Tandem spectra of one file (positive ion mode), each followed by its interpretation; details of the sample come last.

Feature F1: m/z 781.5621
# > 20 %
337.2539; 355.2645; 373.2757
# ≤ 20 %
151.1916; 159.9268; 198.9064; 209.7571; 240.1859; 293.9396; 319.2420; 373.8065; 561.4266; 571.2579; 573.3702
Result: Ion formula C48H77O8+; adduct and structure open. Class: Steroids and steroid derivatives. RT = 9.0 min.
Fragment ions: m/z 355.2645 C24H35O2+; m/z 337.2539 C24H33O+; m/z 319.2420 C24H31+

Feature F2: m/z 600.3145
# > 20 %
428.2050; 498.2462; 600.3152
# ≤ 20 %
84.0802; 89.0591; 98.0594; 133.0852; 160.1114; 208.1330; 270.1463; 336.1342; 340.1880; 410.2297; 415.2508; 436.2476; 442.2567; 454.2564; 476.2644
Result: Likely formula C31H47NO9 ([M+Na]+, ion C31H47NNaO9+). RT = 9.0 min.
Fragment ions: m/z 600.3152 precursor; m/z 498.2462 C26H37NNaO7+ (loss of C5H10O2); m/z 476.2644 C26H38NO7+ (loss of C5H9NaO2); m/z 454.2564 C25H37NNaO5+ (loss of C6H10O4); m/z 442.2567 C24H37NNaO5+ (loss of C7H10O4); m/z 436.2476 C25H35NNaO4+ (loss of C6H12O5); m/z 428.2050 C22H31NNaO6+ (loss of C9H16O3); m/z 410.2297 C23H33NNaO4+ (loss of C8H14O5); m/z 340.1880 C19H27NNaO3+; m/z 270.1463 C15H21NNaO2+; m/z 208.1330 C12H18NO2+; m/z 160.1114 C11H14N+; m/z 98.0594 C5H8NO+; m/z 84.0802 C5H10N+

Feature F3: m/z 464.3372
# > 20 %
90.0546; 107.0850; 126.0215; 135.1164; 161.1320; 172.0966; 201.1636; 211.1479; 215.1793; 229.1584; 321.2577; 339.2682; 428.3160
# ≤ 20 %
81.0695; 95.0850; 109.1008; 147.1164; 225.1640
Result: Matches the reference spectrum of Ala-DCA. Formula C27H45NO5, ion [M+H]+, structure CC(NC(=O)CCC(C)C1CCC2C3CCC4CC(O)CCC4(C)C3CC(O)C12C)C(=O)O. Could also be Alanine conjugated chenodeoxycholic acid (CC(NC(=O)CCC(C)C1CCC2C3C(O)CC4CC(O)CCC4(C)C3CCC12C)C(=O)O). RT = 9.0 min.
Fragment ions: m/z 428.3160 C27H42NO3+ (loss of 2 H2O); m/z 339.2682 C24H35O+ (loss of C3H11NO4); m/z 321.2577 C24H33+ (loss of C3H13NO5); m/z 229.1584 C16H21O+; m/z 225.1640 C17H21+; m/z 215.1793 C16H23+; m/z 211.1479 C16H19+; m/z 201.1636 C15H21+; m/z 172.0966 C8H14NO3+; m/z 161.1320 C12H17+; m/z 147.1164 C11H15+; m/z 135.1164 C10H15+; m/z 109.1008 C8H13+; m/z 107.0850 C8H11+; m/z 95.0850 C7H11+; m/z 90.0546 C3H8NO2+; m/z 81.0695 C6H9+

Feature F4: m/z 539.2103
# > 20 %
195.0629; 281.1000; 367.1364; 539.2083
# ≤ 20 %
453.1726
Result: Ion formula C24H36NaO12+; adduct and structure open. RT = 9.0 min.
Fragment ions: m/z 539.2083 precursor; m/z 453.1726 C20H30NaO10+ (loss of C4H6O2); m/z 367.1364 C16H24NaO8+ (loss of C8H12O4); m/z 281.1000 C12H18NaO6+; m/z 195.0629 C8H12NaO4+

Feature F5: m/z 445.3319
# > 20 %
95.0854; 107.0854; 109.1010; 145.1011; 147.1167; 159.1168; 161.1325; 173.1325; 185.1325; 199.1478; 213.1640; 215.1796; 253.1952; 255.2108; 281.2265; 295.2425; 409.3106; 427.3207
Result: Ion formula C28H45O4+; adduct and structure open. Class: Steroids and steroid derivatives. RT = 9.0 min.
Fragment ions: m/z 427.3207 C28H43O3+ (loss of H2O); m/z 409.3106 C28H41O2+ (loss of 2 H2O); m/z 295.2425 C22H31+ (loss of C6H14O4); m/z 281.2265 C21H29+ (loss of C7H16O4); m/z 255.2108 C19H27+ (loss of C9H18O4); m/z 253.1952 C19H25+ (loss of C9H20O4); m/z 215.1796 C16H23+; m/z 213.1640 C16H21+; m/z 199.1478 C15H19+; m/z 185.1325 C14H17+; m/z 173.1325 C13H17+; m/z 161.1325 C12H17+; m/z 159.1168 C12H15+; m/z 147.1167 C11H15+; m/z 145.1011 C11H13+; m/z 109.1010 C8H13+; m/z 107.0854 C8H11+; m/z 95.0854 C7H11+

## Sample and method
Sample origin: Burkholderia
Mass spectrometer: Orbitrap ID-X
Method: Orbitrap ID-X LC-MS/MS
Extract: butanol
Medium: 2S4G
Title: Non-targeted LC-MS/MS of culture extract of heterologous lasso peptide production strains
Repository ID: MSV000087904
